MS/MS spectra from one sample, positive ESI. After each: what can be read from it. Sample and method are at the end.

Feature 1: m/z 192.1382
91.0541 : 3.0 / 100.0756 : 15.8 "C5H10NO+ (piece *C(=O)N(CC)CC)" / 119.0491 : 77.2 "C8H7O+ (piece *C(=O)c1cccc(C)c1)" / 192.1381 : 100.0 "C12H18NO+ precursor"
Call: C12H17NO, seen as [M+H]+; assigned to DEET, CCN(CC)C(=O)c1cccc(C)c1. Eluted at 7.5 min.
Possible structures for C12H17NO [M+H]+ (probability): DEET, CCN(CC)C(=O)c1cccc(C)c1 94%; other 6%

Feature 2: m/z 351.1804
81.0700 : 27.3 "C6H9+" / 93.0700 : 29.8 "C7H9+" / 95.0491 : 30.0 "C6H7O+" / 95.0855 : 31.0 "C7H11+" / 101.0597 : 100.0 "C5H9O2+" / 105.0699 : 28.1 "C8H9+" / 107.0855 : 39.2 "C8H11+" / 109.0648 : 37.1 "C7H9O+" / 109.1012 : 36.9 "C8H13+" / 119.0856 : 31.5 "C9H11+" / 121.1012 : 33.3 "C9H13+" / 123.0805 : 30.6 "C8H11O+" / 133.1012 : 30.3 "C10H13+" / 135.0804 : 30.0 "C9H11O+" / 145.1012 : 32.8 "C11H13+" / 149.0963 : 27.9 "C10H13O+" / 157.1012 : 25.7 "C12H13+" / 159.1169 : 32.5 "C12H15+" / 173.0961 : 25.9 "C12H13O+" / 173.1327 : 26.6 "C13H17+" / 187.1119 : 26.0 "C13H15O+" / 189.1277 : 25.4 "C13H17O+" / 217.1228 : 26.2 "C14H17O2+" / 227.1432 : 25.5 "C16H19O+" / 245.1540 : 27.0 "C16H21O2+" / 255.1384 : 29.7 "C17H19O2+ (C2H8O4 lost)" / 269.1538 : 25.3 "C18H21O2+ (CH6O4 lost)" / 273.1488 : 32.0 "C17H21O3+ (C2H6O3 lost)" / 287.1644 : 50.1 "C18H23O3+ (CH2O2 + H2O lost)" / 305.1752 : 27.3 "C18H25O4+ (CH2O2 lost)" / 315.1591 : 48.3 "C19H23O4+ (2 H2O lost)" / 315.1955 : 29.2 / 333.1697 : 62.8 "C19H25O5+ (H2O lost)" / 333.2065 : 32.7 / 334.1726 : 25.7 / 351.1799 : 62.2 "C19H27O6+ precursor"
Call: Composition C19H27O6+; not identified further. Eluted at 7.4 min.

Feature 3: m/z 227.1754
81.0700 : 4.0 "C6H9+" / 83.0856 : 5.0 "C6H11+" / 85.0649 : 4.3 "C5H9O+" / 93.0699 : 4.1 "C7H9+" / 95.0855 : 5.1 "C7H11+" / 99.0441 : 2.4 / 99.0805 : 2.7 / 100.1120 : 100.0 "C6H14N+" / 107.0855 : 4.9 "C8H11+" / 109.0648 : 2.1 / 109.1012 : 2.8 / 111.0441 : 2.2 / 121.1011 : 4.3 "C9H13+" / 123.0804 : 3.0 / 123.1167 : 2.5 / 125.0961 : 2.9 / 135.0803 : 2.3 / 135.1168 : 2.3 / 149.0962 : 3.4 / 149.1325 : 3.4 / 151.1118 : 2.1 / 153.0910 : 2.1 / 167.1066 : 5.7 "C10H15O2+ (C2H8N2 lost)" / 191.1430 : 3.0 / 195.1016 : 6.3 / 195.1379 : 3.1 / 209.0599 : 4.4 / 209.1175 : 4.7 / 209.1657 : 27.9 "C12H21N2O+ (H2O lost)" / 227.1756 : 46.4 "C12H23N2O2+ precursor"
Call: Composition C12H23N2O2+; not identified further. Eluted at 7.6 min.

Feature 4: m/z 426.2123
95.0491 : 10.7 "C6H7O+" / 95.0855 : 12.7 "C7H11+" / 99.0440 : 10.3 "C5H7O2+" / 103.0754 : 100.0 "C5H11O2+" / 107.0856 : 12.5 "C8H11+" / 109.0648 : 10.2 "C7H9O+" / 117.0910 : 51.6 "C6H13O2+" / 119.0855 : 10.6 "C9H11+" / 133.1011 : 11.6 "C10H13+" / 135.0805 : 9.6 "C9H11O+" / 137.0597 : 17.0 "C8H9O2+" / 149.0961 : 10.6 "C10H13O+" / 161.1175 : 21.1 "C8H17O3+" / 271.1330 : 10.0 / 285.1487 : 13.5 "C18H21O3+" / 299.1645 : 12.2 "C19H23O3+" / 303.1592 : 9.8 "C18H23O4+" / 313.1434 : 13.7 "C19H21O4+" / 313.1797 : 9.8 "C20H25O3+" / 317.1750 : 11.6 "C19H25O4+" / 327.1589 : 11.6 "C20H23O4+ (CH9NO4 lost)" / 327.1960 : 10.7 / 331.1541 : 18.8 "C19H23O5+ (C2H9NO3 lost)" / 345.1696 : 22.8 "C20H25O5+ (CH7NO3 lost)" / 345.2069 : 12.3 / 349.1646 : 13.5 "C19H25O6+ (C2H7NO2 lost)" / 355.1907 : 9.7 / 359.1487 : 14.0 "C20H23O6+ (CH9NO2 lost)" / 363.1807 : 19.5 "C20H27O6+ (CH5NO2 lost)" / 373.1635 : 19.1 "C21H25O6+ (2 H2O + NH3 lost)" / 373.2019 : 18.8 / 377.1593 : 23.4 "C20H25O7+ (CH7NO lost)" / 391.1747 : 39.8 "C21H27O7+ (H2O + NH3 lost)" / 391.2135 : 18.4 / 409.1843 : 26.4 "C21H29O8+ (NH3 lost)" / 426.2129 : 12.6 "C21H32NO8+ precursor"
Call: Ion C21H32NO8+, likely [M+NH4]+ of C21H28O8; structure open. Eluted at 7.6 min.

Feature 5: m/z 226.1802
79.0543 : 8.4 "C6H7+" / 81.0700 : 33.9 "C6H9+" / 83.0856 : 29.6 "C6H11+" / 84.0808 : 2.4 "C5H10N+" / 85.0648 : 3.3 "C5H9O+" / 86.0601 : 4.1 / 93.0698 : 15.0 "C7H9+" / 95.0855 : 29.8 "C7H11+" / 96.0807 : 4.1 "C6H10N+" / 97.0648 : 9.4 "C6H9O+" / 97.1011 : 21.6 "C7H13+" / 100.0756 : 7.9 "C5H10NO+" / 107.0854 : 25.4 "C8H11+" / 109.1011 : 7.1 "C8H13+" / 110.0964 : 6.2 "C7H12N+" / 111.0804 : 10.0 "C7H11O+" / 114.0913 : 7.6 "C6H12NO+" / 121.1011 : 21.8 "C9H13+" / 123.1167 : 4.2 "C9H15+" / 124.1120 : 10.5 "C8H14N+" / 125.0961 : 5.3 "C8H13O+" / 128.1069 : 3.8 "C7H14NO+ (C6H10O lost)" / 131.0854 : 5.6 "C10H11+ (C3H13NO2 lost)" / 135.1167 : 5.9 "C10H15+ (C3H9NO2 lost)" / 138.1276 : 7.4 "C9H16N+ (C4H8O2 lost)" / 149.1324 : 3.0 "C11H17+ (C2H7NO2 lost)" / 163.1480 : 44.1 "C12H19+ (CH5NO2 lost)" / 173.1324 : 12.1 "C13H17+ (2 H2O + NH3 lost)" / 180.1745 : 89.9 "C12H22N+ (CH2O2 lost)" / 181.1585 : 14.5 "C12H21O+ (CH3NO lost)" / 190.1587 : 5.3 "C13H20N+ (2 H2O lost)" / 191.1430 : 2.5 "C13H19O+ (H2O + NH3 lost)" / 198.1851 : 13.0 / 208.1694 : 19.4 "C13H22NO+ (H2O lost)" / 209.1534 : 2.4 "C13H21O2+ (NH3 lost)" / 226.1800 : 100.0 "C13H24NO2+ precursor"
Call: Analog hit: Brassylic acid | O=C(O)CCCCCCCCCCCC(=O)O | [M+H-H2O]+ | delta -0.9840 | +HN -O. (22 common, 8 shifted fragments) That gives C13H24NO2+. Reads as O replaced by NH (such as acid to amide). Treat the relationship as a lead only. Eluted at 7.4 min.

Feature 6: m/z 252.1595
75.0443 : 2.6 / 91.0542 : 2.6 / 100.0758 : 2.1 / 101.0598 : 2.6 / 109.0649 : 2.1 / 117.0546 : 2.4 / 121.0649 : 3.3 / 135.0802 : 2.0 / 149.0598 : 100.0 "C9H9O2+" / 175.1120 : 2.1 / 179.0703 : 26.4 "C10H11O3+ (C4H11N lost)" / 185.0599 : 4.6 / 189.1274 : 3.4 / 217.1230 : 4.4 "C14H17O2+ (H2O + NH3 lost)" / 220.1334 : 97.4 "C13H18NO2+ (CH4O lost)" / 234.1518 : 3.0 / 235.1329 : 9.0 "C14H19O3+ (NH3 lost)"
Call: Ion C14H22NO3+, likely [M+H]+ of C14H21NO3; structure open. Eluted at 7.4 min.
Possible structures for C14H21NO3 [M+H]+ (probability): CCN(CC)C(=O)c1cccc(C(OC)OC)c1 (in silico) 14%; N,N-diethyl-4-methoxy-3-(methoxymethyl)benzamide, CCN(CC)C(=O)c1ccc(OC)c(COC)c1 4%; other 82%

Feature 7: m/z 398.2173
107.0854 : 21.6 "C8H11+" / 117.0910 : 21.8 "C6H13O2+" / 121.1012 : 18.8 "C9H13+" / 133.1012 : 19.1 "C10H13+" / 135.0803 : 19.3 "C9H11O+" / 142.0864 : 38.0 / 143.1067 : 75.5 "C8H15O2+" / 171.1168 : 19.0 "C13H15+" / 205.1223 : 18.8 "C13H17O2+" / 217.1222 : 22.2 "C14H17O2+" / 229.1230 : 21.7 / 243.1380 : 24.4 / 257.1546 : 28.3 "C17H21O2+" / 271.1702 : 23.3 "C18H23O2+" / 285.1497 : 40.3 / 289.1447 : 20.2 / 299.1652 : 32.2 "C19H23O3+ (CH9NO4 lost)" / 303.1238 : 23.7 "C17H19O5+ (C3H13NO2 lost)" / 303.1602 : 42.1 "C18H23O4+ (C2H9NO3 lost)" / 313.1448 : 20.5 / 317.1393 : 18.4 "C18H21O5+ (C2H11NO2 lost)" / 317.1759 : 58.3 "C19H25O4+ (CH7NO3 lost)" / 321.1708 : 32.9 "C18H25O5+ (C2H7NO2 lost)" / 327.1599 : 19.4 "C20H23O4+ (H9NO3 lost)" / 331.1553 : 39.9 "C19H23O5+ (CH9NO2 lost)" / 335.1489 : 22.0 "C18H23O6+ (C2H9NO lost)" / 335.1865 : 48.1 "C19H27O5+ (CH5NO2 lost)" / 345.1708 : 63.8 "C20H25O5+ (2 H2O + NH3 lost)" / 345.2077 : 24.7 / 349.1283 : 18.7 / 349.1660 : 44.9 / 363.1432 : 27.6 / 363.1815 : 100.0 "C20H27O6+ (H2O + NH3 lost)" / 363.2183 : 19.0 / 381.1534 : 29.1 / 381.1923 : 67.3
Call: Composition C20H32NO7+; not identified further. Eluted at 7.6 min.

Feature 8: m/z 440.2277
95.0491 : 6.7 "C6H7O+" / 95.0856 : 6.3 "C7H11+" / 97.0648 : 24.6 "C6H9O+" / 107.0855 : 7.6 "C8H11+" / 109.0649 : 8.5 "C7H9O+" / 115.0754 : 100.0 "C6H11O2+" / 117.0910 : 42.2 "C6H13O2+" / 119.0854 : 7.4 "C9H11+" / 121.1011 : 7.1 "C9H13+" / 123.0804 : 6.3 "C8H11O+" / 133.1010 : 5.9 "C10H13+" / 135.0803 : 6.1 "C9H11O+" / 145.1012 : 6.7 "C11H13+" / 161.0962 : 6.7 "C11H13O+" / 173.1174 : 6.5 "C9H17O3+" / 175.1330 : 16.7 "C9H19O3+" / 203.1069 : 6.4 "C13H15O2+" / 285.1487 : 7.0 / 299.1646 : 7.7 "C19H23O3+" / 313.1797 : 7.3 "C20H25O3+" / 327.1593 : 9.4 "C20H23O4+" / 331.1541 : 6.2 "C19H23O5+" / 331.1910 : 7.0 "C20H27O4+" / 341.1752 : 11.6 "C21H25O4+ (CH9NO4 lost)" / 345.1705 : 12.0 "C20H25O5+ (C2H9NO3 lost)" / 359.1858 : 22.6 "C21H27O5+ (CH7NO3 lost)" / 363.1815 : 6.8 "C20H27O6+ (C2H7NO2 lost)" / 369.1694 : 7.0 "C22H25O5+ (H9NO3 lost)" / 373.1652 : 10.0 "C21H25O6+ (CH9NO2 lost)" / 377.1585 : 6.7 "C20H25O7+ (C2H9NO lost)" / 377.1966 : 12.2 "C21H29O6+ (CH5NO2 lost)" / 387.1803 : 19.5 "C22H27O6+ (2 H2O + NH3 lost)" / 387.2193 : 7.2 / 391.1791 : 10.9 / 405.1915 : 30.8 "C22H29O7+ (H2O + NH3 lost)" / 423.2073 : 15.9
Call: Ion C22H34NO8+, likely [M+NH4]+ of C22H30O8; structure open. Eluted at 7.4 min.

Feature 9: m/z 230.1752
85.0649 : 4.3 "C5H9O+" / 88.1121 : 17.6 "C5H14N+" / 111.0440 : 6.2 "C6H7O2+" / 115.0753 : 3.3 / 129.0546 : 3.2 / 130.1226 : 5.3 "C7H16NO+" / 143.0703 : 2.1 / 152.1434 : 2.1 / 170.1539 : 78.0 "C10H20NO+ (C2H4O2 lost)" / 174.1125 : 3.2 / 177.1273 : 2.9 / 195.1380 : 8.0 "C12H19O2+ (H2O + NH3 lost)" / 198.1488 : 100.0 "C11H20NO2+ (CH4O lost)" / 213.1485 : 2.7 / 230.1731 : 5.7 "C12H24NO3+ precursor"
Call: Composition C12H24NO3+; not identified further. Eluted at 7.3 min.

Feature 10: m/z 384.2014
89.0598 : 35.6 "C4H9O2+" / 95.0855 : 20.3 "C7H11+" / 107.0856 : 20.4 "C8H11+" / 109.0648 : 19.1 "C7H9O+" / 119.0856 : 20.2 "C9H11+" / 121.1012 : 18.2 "C9H13+" / 123.0804 : 20.5 "C8H11O+" / 133.1012 : 18.5 "C10H13+" / 215.1072 : 18.2 / 224.1286 : 18.3 "C12H18NO3+" / 229.1226 : 22.1 / 243.1378 : 28.9 "C16H19O2+" / 247.1327 : 22.0 "C15H19O3+" / 257.1539 : 23.6 "C17H21O2+" / 271.1329 : 27.0 "C17H19O3+" / 275.1280 : 17.7 "C16H19O4+" / 275.1642 : 27.0 "C17H23O3+" / 285.1485 : 27.3 "C18H21O3+ (CH9NO4 lost)" / 285.1847 : 23.8 / 289.1437 : 36.5 "C17H21O4+ (C2H9NO3 lost)" / 289.1794 : 19.4 "C18H25O3+ (CH5NO4 lost)" / 303.1592 : 52.1 "C18H23O4+ (CH7NO3 lost)" / 303.1953 : 25.1 / 307.1540 : 37.7 "C17H23O5+ (C2H7NO2 lost)" / 313.1800 : 27.3 / 317.1384 : 36.6 "C18H21O5+ (CH9NO2 lost)" / 317.1753 : 17.5 / 321.1697 : 53.5 "C18H25O5+ (CH5NO2 lost)" / 331.1537 : 44.5 "C19H23O5+ (2 H2O + NH3 lost)" / 331.1906 : 54.1 / 335.1490 : 55.2 "C18H23O6+ (CH7NO lost)" / 349.1643 : 100.0 "C19H25O6+ (H2O + NH3 lost)" / 349.2017 : 61.1 / 367.1371 : 18.2 / 367.1754 : 74.4 "C19H27O7+ (NH3 lost)" / 367.2128 : 25.8
Call: Ion C19H30NO7+, likely [M+NH4]+ of C19H26O7; structure open. Eluted at 7.4 min.

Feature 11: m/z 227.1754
81.0700 : 3.5 / 83.0856 : 4.5 "C6H11+" / 93.0699 : 3.6 / 95.0855 : 3.6 / 97.0648 : 2.9 / 100.1120 : 100.0 "C6H14N+" / 107.0855 : 6.1 "C8H11+" / 109.0648 : 9.5 "C7H9O+" / 109.1012 : 2.9 / 111.0441 : 3.6 / 113.0597 : 4.8 "C6H9O2+" / 119.0854 : 2.4 / 121.1011 : 14.2 "C9H13+" / 123.0804 : 25.9 "C8H11O+" / 135.0804 : 9.1 "C9H11O+ (C3H12N2O lost)" / 135.1168 : 2.3 / 139.1117 : 2.6 / 145.1012 : 3.1 / 149.0961 : 14.8 "C10H13O+ (C2H10N2O lost)" / 153.0910 : 4.7 "C9H13O2+ (C3H10N2 lost)" / 163.1117 : 6.2 "C11H15O+ (CH8N2O lost)" / 167.1068 : 4.6 "C10H15O2+ (C2H8N2 lost)" / 169.0859 : 13.5 / 177.0910 : 4.6 / 181.1219 : 2.3 / 191.1067 : 5.9 / 195.1016 : 3.6 / 209.1169 : 3.2 / 209.1512 : 11.8 / 209.1649 : 20.5 "C12H21N2O+ (H2O lost)" / 227.1758 : 44.9 "C12H23N2O2+ precursor"
Call: Composition C12H23N2O2+; not identified further. Eluted at 7.3 min.

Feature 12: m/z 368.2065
101.0597 : 68.6 "C5H9O2+" / 107.0855 : 14.4 "C8H11+" / 109.1012 : 13.7 "C8H13+" / 115.0754 : 14.0 "C6H11O2+" / 119.0856 : 13.3 "C9H11+" / 133.1012 : 15.9 "C10H13+" / 159.1169 : 13.8 "C12H15+" / 171.1166 : 13.8 "C13H15+" / 173.1322 : 13.3 "C13H17+" / 217.1226 : 12.7 "C14H17O2+" / 227.1432 : 15.4 "C16H19O+" / 231.1379 : 14.8 "C15H19O2+" / 241.1590 : 13.5 "C17H21O+" / 245.1536 : 20.1 "C16H21O2+" / 255.1381 : 13.3 "C17H19O2+" / 259.1338 : 14.4 "C16H19O3+" / 259.1702 : 29.6 "C17H23O2+" / 269.1544 : 21.9 "C18H21O2+ (CH9NO4 lost)" / 273.1494 : 26.0 "C17H21O3+ (C2H9NO3 lost)" / 287.1650 : 52.0 "C18H23O3+ (CH7NO3 lost)" / 287.2003 : 13.0 / 289.1805 : 13.3 "C18H25O3+ (CH5NO3 lost)" / 291.1239 : 12.5 / 291.1601 : 19.0 "C17H23O4+ (C2H7NO2 lost)" / 301.1444 : 17.2 "C18H21O4+ (CH9NO2 lost)" / 305.1393 : 19.0 "C17H21O5+ (C2H9NO lost)" / 305.1756 : 49.8 "C18H25O4+ (CH5NO2 lost)" / 315.1599 : 44.5 "C19H23O4+ (2 H2O + NH3 lost)" / 315.1966 : 23.5 / 319.1551 : 27.5 "C18H23O5+ (CH7NO lost)" / 333.1326 : 15.7 / 333.1705 : 100.0 "C19H25O5+ (H2O + NH3 lost)" / 333.2070 : 31.4 / 351.1436 : 26.5 / 351.1814 : 79.5 "C19H27O6+ (NH3 lost)" / 368.2099 : 14.1 "C19H30NO6+ precursor"
Call: Ion C19H30NO6+, likely [M+NH4]+ of C19H26O6; structure open. Eluted at 7.6 min.

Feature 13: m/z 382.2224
97.0649 : 9.5 "C6H9O+" / 101.0598 : 11.7 "C5H9O2+" / 103.0754 : 36.8 "C5H11O2+" / 107.0855 : 10.1 "C8H11+" / 117.0910 : 100.0 "C6H13O2+" / 133.1011 : 9.2 "C10H13+" / 145.1012 : 9.9 "C11H13+" / 159.1169 : 9.7 "C12H15+" / 173.0963 : 10.6 "C12H13O+" / 187.0965 : 18.0 "C9H15O4+" / 219.1023 : 8.5 "C13H15O3+" / 219.1377 : 10.2 "C14H19O2+" / 259.1333 : 8.8 / 259.1696 : 9.0 "C17H23O2+" / 269.1539 : 10.0 "C18H21O2+" / 273.1490 : 10.0 "C17H21O3+" / 273.1852 : 10.4 "C18H25O2+" / 283.1696 : 15.0 "C19H23O2+ (CH9NO4 lost)" / 287.1284 : 9.8 "C17H19O4+ (C3H13NO2 lost)" / 287.1645 : 14.8 "C18H23O3+ (C2H9NO3 lost)" / 301.1439 : 13.2 "C18H21O4+ (C2H11NO2 lost)" / 301.1802 : 29.5 "C19H25O3+ (CH7NO3 lost)" / 305.1387 : 11.1 "C17H21O5+ (C3H11NO lost)" / 305.1753 : 11.4 "C18H25O4+ (C2H7NO2 lost)" / 311.1646 : 9.2 "C20H23O3+ (H9NO3 lost)" / 315.1596 : 11.0 "C19H23O4+ (CH9NO2 lost)" / 319.1543 : 18.9 "C18H23O5+ (C2H9NO lost)" / 319.1912 : 21.2 "C19H27O4+ (CH5NO2 lost)" / 329.1380 : 9.0 / 329.1751 : 32.6 "C20H25O4+ (2 H2O + NH3 lost)" / 333.1335 : 9.3 / 333.1703 : 10.8 "C19H25O5+ (CH7NO lost)" / 347.1482 : 26.1 / 347.1862 : 58.5 "C20H27O5+ (H2O + NH3 lost)" / 365.1589 : 30.0 / 365.1970 : 41.8 "C20H29O6+ (NH3 lost)"
Call: Ion C20H32NO6+, likely [M+NH4]+ of C20H28O6; structure open. Eluted at 7.6 min.

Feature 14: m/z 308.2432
79.0544 : 2.4 / 81.0700 : 18.6 "C6H9+" / 87.0442 : 3.9 / 97.0648 : 9.5 "C6H9O+" / 99.0805 : 40.0 "C6H11O+" / 101.0597 : 17.3 "C5H9O2+" / 101.0961 : 9.7 "C6H13O+" / 107.0855 : 2.8 / 115.0754 : 41.8 "C6H11O2+" / 117.0910 : 19.5 "C6H13O2+" / 157.1224 : 100.0 "C9H17O2+" / 175.1329 : 7.8 "C9H19O3+" / 215.1640 : 3.2 / 245.1535 : 3.6 / 273.1485 : 6.2 / 290.1837 : 2.9 / 291.1242 : 2.2 / 291.1636 : 8.8 / 291.2166 : 49.3 "C15H31O5+ (NH3 lost)"
Call: Ion C15H34NO5+, likely [M+NH4]+ of C15H30O5; structure open. Eluted at 7.6 min.

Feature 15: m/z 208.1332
100.0756 : 11.7 "C5H10NO+" / 135.0438 : 84.1 "C8H7O2+ (C4H11N lost)" / 208.1330 : 100.0 "C12H18NO2+ precursor"
Call: Composition C12H18NO2+; not identified further. Likely class: Benzene and substituted derivatives. Eluted at 7.4 min.

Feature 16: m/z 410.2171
81.0701 : 19.8 "C6H9+" / 93.0699 : 18.2 "C7H9+" / 95.0856 : 22.0 "C7H11+" / 107.0855 : 20.3 "C8H11+" / 109.0649 : 19.8 "C7H9O+" / 109.1012 : 17.6 "C8H13+" / 119.0855 : 24.7 "C9H11+" / 133.1014 : 21.7 "C10H13+" / 135.0804 : 17.1 "C9H11O+" / 145.1012 : 20.5 "C11H13+" / 157.1015 : 17.3 "C12H13+" / 171.1167 : 19.3 "C13H15+" / 198.1489 : 27.7 "C11H20NO2+" / 229.1225 : 18.9 "C15H17O2+" / 241.1226 : 17.3 / 255.1388 : 17.6 / 269.1542 : 24.8 "C18H21O2+" / 283.1699 : 20.6 "C19H23O2+" / 287.1652 : 19.5 "C18H23O3+" / 297.1498 : 24.3 / 301.1809 : 19.5 "C19H25O3+" / 311.1652 : 27.6 "C20H23O3+ (CH9NO4 lost)" / 315.1600 : 35.2 "C19H23O4+ (C2H9NO3 lost)" / 329.1755 : 49.9 "C20H25O4+ (CH7NO3 lost)" / 329.2122 : 18.0 / 333.1709 : 24.3 "C19H25O5+ (C2H7NO2 lost)" / 343.1551 : 29.8 "C20H23O5+ (CH9NO2 lost)" / 347.1867 : 46.1 / 357.1703 : 48.2 "C21H25O5+ (2 H2O + NH3 lost)" / 357.2079 : 45.3 / 361.1659 : 31.2 "C20H25O6+ (CH7NO lost)" / 375.1812 : 98.9 "C21H27O6+ (H2O + NH3 lost)" / 375.2198 : 42.5 / 393.1524 : 21.0 / 393.1924 : 83.4 / 410.2171 : 100.0 "C21H32NO7+ precursor"
Call: Composition C21H32NO7+; not identified further. Eluted at 7.6 min.

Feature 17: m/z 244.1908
79.0542 : 2.9 / 81.0698 : 15.3 "C6H9+" / 83.0854 : 11.7 "C6H11+" / 93.0697 : 5.8 "C7H9+" / 95.0853 : 12.9 "C7H11+" / 97.0646 : 4.1 "C6H9O+" / 97.1009 : 9.1 "C7H13+" / 100.0754 : 2.9 / 107.0853 : 10.8 "C8H11+" / 109.1009 : 3.2 / 110.0962 : 2.6 / 111.0801 : 4.6 "C7H11O+" / 114.0911 : 3.3 / 121.1009 : 9.4 "C9H13+" / 124.1118 : 4.5 "C8H14N+" / 125.0958 : 2.8 / 131.0852 : 2.7 / 135.1164 : 2.8 / 138.1274 : 3.1 / 163.1478 : 23.2 "C12H19+ (CH7NO3 lost)" / 173.1322 : 6.6 "C13H17+ (H9NO3 lost)" / 180.1743 : 42.0 "C12H22N+ (CH2O2 + H2O lost)" / 181.1582 : 9.0 "C12H21O+ (CH5NO2 lost)" / 190.1585 : 2.5 / 198.1847 : 7.9 "C12H24NO+ (CH2O2 lost)" / 208.1691 : 25.3 "C13H22NO+ (2 H2O lost)" / 226.1797 : 100.0 "C13H24NO2+ (H2O lost)" / 227.1636 : 2.9
Call: Ion C13H26NO3+, likely [M+H]+ of C13H25NO3; structure open. Likely class: Fatty Acyls. Eluted at 7.4 min.
Possible structures for C13H25NO3 [M+H]+ (probability): 13-amino-13-oxotridecanoic acid, NC(=O)CCCCCCCCCCCC(=O)O (in silico) 21%; other 79%

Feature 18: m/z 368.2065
93.0699 : 2.1 / 101.0597 : 100.0 "C5H9O2+" / 107.0855 : 2.5 / 117.0909 : 4.1 "C6H13O2+" / 119.0854 : 2.4 / 121.1011 : 2.3 / 133.1011 : 3.4 / 159.1169 : 2.3 / 171.1167 : 2.3 / 173.1323 : 2.2 / 185.1326 : 2.4 / 217.1227 : 2.1 / 227.1428 : 2.6 / 231.1379 : 3.4 / 241.1587 : 2.4 / 245.1542 : 2.9 / 259.1334 : 2.4 / 259.1695 : 4.0 "C17H23O2+" / 269.1538 : 3.6 / 273.1488 : 3.9 / 287.1645 : 9.0 "C18H23O3+ (CH7NO3 lost)" / 287.2001 : 2.3 / 291.1594 : 3.3 / 297.1851 : 2.4 / 301.1441 : 2.6 / 305.1386 : 2.9 / 305.1751 : 8.5 "C18H25O4+ (CH5NO2 lost)" / 315.1592 : 7.5 "C19H23O4+ (2 H2O + NH3 lost)" / 315.1960 : 5.4 / 319.1544 : 4.4 "C18H23O5+ (CH7NO lost)" / 333.1324 : 3.0 / 333.1699 : 17.6 "C19H25O5+ (H2O + NH3 lost)" / 333.2065 : 5.1 / 351.1435 : 4.2 / 351.1807 : 15.1 "C19H27O6+ (NH3 lost)" / 368.2087 : 2.3 "C19H30NO6+ precursor"
Call: Ion C19H30NO6+, likely [M+NH4]+ of C19H26O6; structure open. Eluted at 7.4 min.

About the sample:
Source given for the study: environmental samples
MS platform: Q Exactive
Study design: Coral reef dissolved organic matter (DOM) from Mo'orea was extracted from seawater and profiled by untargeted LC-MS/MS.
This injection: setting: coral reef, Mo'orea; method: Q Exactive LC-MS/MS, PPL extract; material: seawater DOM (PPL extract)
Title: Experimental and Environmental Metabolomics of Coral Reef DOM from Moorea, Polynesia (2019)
